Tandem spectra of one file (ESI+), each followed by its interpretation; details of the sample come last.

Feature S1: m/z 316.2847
57.070|23 <C4H9+>,70.065|23 <C4H8N+>,71.086|18 <C5H11+>,79.074|8,79.086|5,85.101|10 <C6H13+>,88.076|64 <C4H10NO+>,102.092|8 <C5H12NO+>,106.086|100 <C4H12NO2+>,298.310|23
Identity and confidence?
The ion is C18H38NO3+. Eluted at 815 s. Collision energy 32.
Ranked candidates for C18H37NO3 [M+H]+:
0.25 N,N-bis(2-hydroxyethyl)tetradecanamide, CCCCCCCCCCCCCC(=O)N(CCO)CCO
0.75 other

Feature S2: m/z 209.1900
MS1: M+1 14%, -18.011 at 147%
57.070|4 <C4H9+>,59.049|2 <C3H7O+>,69.070|2 <C5H9+>,81.070|2 <C6H9+>,83.049|2 <C5H7O+>,83.085|5 <C6H11+>,84.960|7,85.065|2 <C5H9O+>,85.101|5 <C6H13+>,93.069|2 <C7H9+>,95.086|12 <C7H11+>,97.064|2 <C6H9O+>,99.080|2 <C6H11O+>,107.085|7 <C8H11+>,109.101|7 <C8H13+>,111.081|4 <C7H11O+>,121.102|5 <C9H13+>,123.117|2 <C9H15+>,125.096|13 <C8H13O+>,135.117|12 <C10H15+>,139.112|3 <C9H15O+>,144.980|2,151.148|3 <C11H19+>,153.127|16 <C10H17O+>,167.143|4 <C11H19O+>,176.985|2,191.177|4,209.190|100 <C14H25O+ precursor>
What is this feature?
The ion is C14H25O+. Eluted at 805 s. Collision energy 32.

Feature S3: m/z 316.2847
57.070|32 <C4H9+>,70.065|13 <C4H8N+>,71.086|24 <C5H11+>,74.060|12 <C3H8NO+>,79.075|4,85.101|16 <C6H13+>,88.076|83 <C4H10NO+>,106.086|100 <C4H12NO2+>,116.071|4 <C5H10NO2+>,134.081|7 <C5H12NO3+>,159.081|6,215.143|10,227.200|4 <C14H27O2+>,256.264|41 <C16H34NO+>,298.275|4 <C18H36NO2+>,299.200|10
What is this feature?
The ion is C18H38NO3+. Eluted at 794 s. Collision energy 32.
Ranked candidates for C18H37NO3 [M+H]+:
0.25 N,N-bis(2-hydroxyethyl)tetradecanamide, CCCCCCCCCCCCCC(=O)N(CCO)CCO
0.75 other

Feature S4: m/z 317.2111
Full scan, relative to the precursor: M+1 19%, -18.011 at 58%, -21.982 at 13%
57.070|19 <C4H9+>,67.054|16 <C5H7+>,71.085|15 <C5H11+>,88.075|20,91.054|18 <C7H7+>,93.069|13 <C7H9+>,105.069|28,106.087|57,107.086|20 <C8H11+>,117.069|14,119.084|25,131.085|22 <C10H11+>,133.100|22,145.064|17,145.101|16 <C11H13+>,159.080|42 <C11H11O+>,161.131|15,169.100|16,183.115|15,197.132|12 <C15H17+>,201.043|14,201.124|11,203.142|19,215.142|78 <C15H19O+>,271.116|16,271.202|13,281.189|36 <C20H25O+>,299.200|100 <C20H27O2+>
What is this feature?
The ion is C20H29O3+. Eluted at 790 s. Collision energy 32.
Ranked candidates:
0.27 15-deoxy-PGJ2, CCCCCC=CC=C1C(=O)C=CC1CC=CCCCC(=O)O as [M+H]+
0.11 delta-12-PGJ2 (LMFA03010020), CCCCCC(O)CC=C1C(=O)C=CC1CC=CCCCC(=O)O as [M+H-H2O]+
0.09 Prostaglandin E2, CCCCCC(O)C=CC1C(O)CC(=O)C1CC=CCCCC(=O)O as [M+H-2H2O]+
0.07 15-deoxy-Delta(12,14)-prostaglandin A2, CCCCCC=CC=C1C=CC(=O)C1CC=CCCCC(=O)O as [M+H]+
0.46 other

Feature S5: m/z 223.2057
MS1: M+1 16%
57.070|8 <C4H9+>,59.049|9 <C3H7O+>,69.070|4 <C5H9+>,73.065|27 <C4H9O+>,83.086|6 <C6H11+>,84.959|5,93.070|3 <C7H9+>,95.085|2 <C7H11+>,107.086|10 <C8H11+>,109.101|3 <C8H13+>,111.080|4 <C7H11O+>,115.112|7 <C7H15O+>,121.101|13 <C9H13+>,125.096|3 <C8H13O+>,135.117|59 <C10H15+>,139.112|16 <C9H15O+>,149.133|6 <C11H17+>,167.143|16 <C11H19O+>,181.159|9 <C12H21O+>,191.180|18 <C14H23+>,207.033|10,209.015|3,223.206|100 <C15H27O+ precursor>
Identity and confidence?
The ion is C15H27O+. Eluted at 805 s. Collision energy 32.

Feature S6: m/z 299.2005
84.959|2,88.076|3,95.086|2 <C7H11+>,102.092|2,119.086|2 <C9H11+>,121.101|2 <C9H13+>,131.085|3 <C10H11+>,145.101|50 <C11H13+>,147.117|3 <C11H15+>,169.104|2,171.117|3 <C13H15+>,215.143|3 <C15H19O+>,253.196|3 <C19H25+>,253.848|3,254.853|3,255.863|3,283.043|2,285.030|5,299.199|100 <C20H27O2+ precursor>
Annotation?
The ion is C20H27O2+. Likely class: Prenol lipids. Eluted at 817 s. Collision energy 32.

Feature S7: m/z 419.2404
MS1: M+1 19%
215.095|4,233.106|6,357.240|84 <C21H34NaO3+>,375.248|4,419.240|100 <C22H36NaO6+ precursor>
Which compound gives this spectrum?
Likely formula C22H36O6 ([M+Na]+, ion C22H36NaO6+). Eluted at 796 s. Collision energy 32.

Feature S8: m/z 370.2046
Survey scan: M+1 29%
67.054|13 <C5H7+>,69.070|7 <C5H9+>,79.054|12 <C6H7+>,81.070|16 <C6H9+>,86.006|7 <C3H4NS+>,91.054|18 <C7H7+>,93.070|11 <C7H9+>,95.085|12 <C7H11+>,105.070|31 <C8H9+>,107.085|7 <C8H11+>,109.101|9 <C8H13+>,116.071|15 <C5H10NO2+>,119.086|37 <C9H11+>,121.101|9 <C9H13+>,122.027|58 <C3H8NO2S+>,123.117|16 <C9H15+>,132.011|49 <C4H6NO2S+>,133.102|24 <C10H13+>,147.080|7 <C10H11O+>,147.117|17 <C11H15+>,151.075|8 <C9H11O2+>,189.164|55 <C14H21+>,192.032|7 <C6H10NO4S+>,231.172|6,264.177|12 <C16H26NS+>,310.184|55 <C17H28NO2S+>,324.198|43,370.203|100 <C19H32NO4S+ precursor>
Annotation?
Likely formula C19H31NO4S ([M+H]+, ion C19H32NO4S+). Eluted at 803 s. Collision energy 32.

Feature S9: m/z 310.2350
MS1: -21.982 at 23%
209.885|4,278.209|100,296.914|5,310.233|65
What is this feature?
No confident match or formula. Eluted at 801 s. Collision energy 32.

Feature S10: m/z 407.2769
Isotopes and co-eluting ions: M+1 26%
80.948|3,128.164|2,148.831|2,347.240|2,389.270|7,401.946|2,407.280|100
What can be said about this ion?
No annotation. Eluted at 811 s. Collision energy 32.

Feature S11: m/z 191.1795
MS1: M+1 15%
83.086|9 <C6H11+>,93.070|4 <C7H9+>,107.086|10 <C8H11+>,119.086|6 <C9H11+>,121.101|20 <C9H13+>,127.956|9,135.117|100 <C10H15+>,145.967|8,149.133|10 <C11H17+>,191.180|40 <C14H23+ precursor>
Identity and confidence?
The ion is C14H23+. Eluted at 805 s. Collision energy 32.
Ranked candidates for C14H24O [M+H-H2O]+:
0.04 CC(C)=CC1(O)C2(C)CCC(C2)C1(C)C
0.04 2-methyl-4-(2,6,6-trimethylcyclohexen-1-yl)but-3-en-2-ol, CC1=C(C=CC(C)(C)O)C(C)(C)CCC1
0.03 1,2,3,3,5,6-hexamethylbicyclo[2.2.2]oct-5-en-2-ol, CC1=C(C)C2(C)CCC1C(C)(C)C2(C)O
0.89 other

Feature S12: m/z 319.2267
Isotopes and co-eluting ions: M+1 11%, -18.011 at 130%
84.938|4,91.054|5 <C7H7+>,93.070|4 <C7H9+>,95.086|4 <C7H11+>,105.070|6 <C8H9+>,119.085|4 <C9H11+>,131.087|5,133.065|17 <C9H9O+>,147.082|8,159.117|4 <C12H15+>,175.149|4 <C13H19+>,185.134|7,201.867|5,202.874|20,203.143|14 <C14H19O+>,203.877|5,218.868|22,219.874|7,220.884|28,255.212|5,273.221|19 <C19H29O+>,283.207|19 <C20H27O+>,301.217|100 <C20H29O2+>,304.944|9
What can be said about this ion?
The ion is C20H31O3+. Eluted at 796 s. Collision energy 32.
Ranked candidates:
0.46 PGB1, CCCCCC(O)C=CC1=C(CCCCCCC(=O)O)C(=O)CC1 as [M+H-H2O]+
0.12 alprostadil, CCCCCC(O)C=CC1C(O)CC(=O)C1CCCCCCC(=O)O as [M+H-2H2O]+
0.10 CCCCCC(O)C=CC1=C(CCCCCCC(=O)O)CCC1=O as [M+H-H2O]+
0.04 CCCCCC1C(=O)C=CC1C=CC(O)CCCCCCC(=O)O as [M+H-H2O]+
0.03 CCCCCC1=C(C=CC(O)CCCCCCC(=O)O)C(=O)CC1 as [M+H-H2O]+
0.25 other

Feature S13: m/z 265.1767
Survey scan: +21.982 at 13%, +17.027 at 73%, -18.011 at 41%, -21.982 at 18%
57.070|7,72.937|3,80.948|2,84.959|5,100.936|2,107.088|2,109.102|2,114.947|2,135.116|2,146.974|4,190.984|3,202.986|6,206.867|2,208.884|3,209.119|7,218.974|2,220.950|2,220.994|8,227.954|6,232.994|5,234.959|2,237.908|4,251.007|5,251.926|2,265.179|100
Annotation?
No annotation. Eluted at 809 s. Collision energy 32.

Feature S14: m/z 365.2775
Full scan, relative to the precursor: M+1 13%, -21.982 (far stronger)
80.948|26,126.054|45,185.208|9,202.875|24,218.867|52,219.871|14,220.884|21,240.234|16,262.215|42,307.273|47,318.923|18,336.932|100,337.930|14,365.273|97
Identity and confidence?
Unknown. Eluted at 812 s. Collision energy 32.

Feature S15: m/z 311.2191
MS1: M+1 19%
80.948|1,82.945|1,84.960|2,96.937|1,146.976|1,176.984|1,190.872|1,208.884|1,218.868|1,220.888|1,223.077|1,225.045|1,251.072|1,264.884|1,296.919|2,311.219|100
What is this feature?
No confident match or formula. Eluted at 809 s. Collision energy 32.

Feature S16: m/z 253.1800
57.070|9 <C4H9+>,84.960|15,95.086|5 <C7H11+>,97.029|8 <C5H5O2+>,98.984|16,123.044|6 <C7H7O2+>,141.055|38 <C7H9O3+>,151.111|4 <C10H15O+>,163.008|5,175.006|6,179.108|15,197.117|100 <C11H17O3+>,238.946|7
Identity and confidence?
Likely formula C15H24O3 ([M+H]+, ion C15H25O3+). Eluted at 794 s. Collision energy 32.
Ranked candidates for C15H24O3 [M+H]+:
0.09 5,7-ditert-butyl-8-oxabicyclo[3.2.1]octane-3,6-dione, CC(C)(C)C1C(=O)C2(C(C)(C)C)CC(=O)CC1O2
0.04 CC(C)(C)CC(=O)C=CC=CC(=O)OC(C)(C)C (in silico)
0.87 other

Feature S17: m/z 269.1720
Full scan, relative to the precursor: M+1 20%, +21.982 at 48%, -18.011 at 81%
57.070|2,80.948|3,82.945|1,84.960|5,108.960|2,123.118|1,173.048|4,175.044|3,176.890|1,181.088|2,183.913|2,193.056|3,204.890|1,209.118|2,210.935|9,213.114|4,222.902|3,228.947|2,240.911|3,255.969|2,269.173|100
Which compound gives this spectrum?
No confident match or formula. Eluted at 806 s. Collision energy 32.

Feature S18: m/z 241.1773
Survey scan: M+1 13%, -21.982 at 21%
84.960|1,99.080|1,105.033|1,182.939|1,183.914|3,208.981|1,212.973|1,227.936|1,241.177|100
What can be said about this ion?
Unknown. Eluted at 815 s. Collision energy 32.

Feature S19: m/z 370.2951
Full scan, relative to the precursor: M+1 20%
60.081|6 <C3H10N+>,85.028|100 <C4H5O2+>,144.103|6 <C7H14NO2+>,202.874|4,311.221|12,311.295|6 <C20H39O2+>,322.944|5,349.248|4,349.417|5,370.293|89 <C21H40NO4+ precursor>
Which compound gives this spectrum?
CAR 14:1, C21H39NO4, [M+H]+; acylcarnitine by its class-specific fragments. Eluted at 794 s. Collision energy 32.

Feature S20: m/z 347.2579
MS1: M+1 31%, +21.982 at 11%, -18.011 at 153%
67.054|10 <C5H7+>,79.054|7 <C6H7+>,81.070|10 <C6H9+>,93.069|7 <C7H9+>,95.085|6 <C7H11+>,105.070|10 <C8H9+>,107.085|6 <C8H11+>,109.101|8 <C8H13+>,117.069|7 <C9H9+>,119.085|8 <C9H11+>,131.086|13 <C10H11+>,133.065|9 <C9H9O+>,133.100|6,145.099|6,147.079|9,161.133|6 <C12H17+>,173.132|6 <C13H17+>,175.148|5 <C13H19+>,185.134|5,192.979|14,203.141|8,229.179|22,233.069|5,273.109|9,291.120|24,301.254|18 <C21H33O+>,311.236|6,329.248|100 <C22H33O2+>
Annotation?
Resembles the [M+H-H2O]+ spectrum of Prostaglandin A1 (CCCCCC(O)C=CC1C=CC(=O)C1CCCCCCC(=O)O, m/z 319.2268); the precursor differs by +C2H4. That gives C22H35O3+. The link is tentative. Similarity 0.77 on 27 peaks. Eluted at 807 s. Collision energy 32.

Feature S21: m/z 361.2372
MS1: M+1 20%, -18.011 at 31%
81.071|7,89.084|7,93.070|8 <C7H9+>,95.085|9 <C7H11+>,99.080|9 <C6H11O+>,119.085|9,144.864|7,161.061|10 <C10H9O2+>,187.151|8,203.143|12 <C14H19O+>,217.157|9,245.156|10,273.150|8 <C17H21O3+>,283.205|12 <C20H27O+>,297.211|8,301.217|47 <C20H29O2+>,315.231|23 <C21H31O2+>,325.219|21,333.027|13,343.228|67 <C22H31O3+>,361.237|100 <C22H33O4+ precursor>
Identity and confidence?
The ion is C22H33O4+. Eluted at 796 s. Collision energy 32.
Ranked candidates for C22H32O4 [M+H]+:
0.13 CC1CC2C3CCC4CC(=O)CCC4(C)C3=CCC2(C)C1(O)C(=O)CO
0.04 CC(=O)OC1CCC2C3CCC4CC=C(C(=O)O)CC4(C)C3CCC12C
0.83 other

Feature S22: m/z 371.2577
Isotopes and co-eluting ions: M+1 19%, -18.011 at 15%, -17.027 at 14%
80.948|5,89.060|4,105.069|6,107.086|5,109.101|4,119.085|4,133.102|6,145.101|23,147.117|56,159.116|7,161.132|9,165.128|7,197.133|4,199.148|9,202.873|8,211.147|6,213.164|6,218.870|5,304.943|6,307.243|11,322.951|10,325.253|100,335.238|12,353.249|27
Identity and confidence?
Unknown. Eluted at 820 s. Collision energy 32.

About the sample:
MS platform: Thermo Q Exactive HF-X Orbitrap
Run type: pooled QC
This injection: material: Seminal plasma; chromatography: Reversed phase; Acquity UPLC HSS T3 C18 (100 x 2.1mm, 1.8um)
Dataset: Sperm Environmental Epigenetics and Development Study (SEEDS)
